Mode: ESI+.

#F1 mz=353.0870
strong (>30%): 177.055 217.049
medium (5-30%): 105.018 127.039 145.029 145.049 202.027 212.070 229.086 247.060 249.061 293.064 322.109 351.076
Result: Ion formula C16H17O9+; adduct and structure open. Elutes at 1.8 min.
Peak formulas, by exact mass: 249.061: C9H13O8+; 247.060: C13H11O5+; 229.086: C14H13O3+; 217.049: C12H9O4+; 177.055: C10H9O3+; 145.049: C6H9O4+; 145.029: C9H5O2+; 127.039: C6H7O3+; 105.018: C3H5O4+

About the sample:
Organism: Citrus sinensis
Acquired on: maXis 4G
Preparation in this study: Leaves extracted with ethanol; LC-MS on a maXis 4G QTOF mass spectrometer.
Method: maXis 4G LC-MS
Material: leaf
Extract: ethanol
Project: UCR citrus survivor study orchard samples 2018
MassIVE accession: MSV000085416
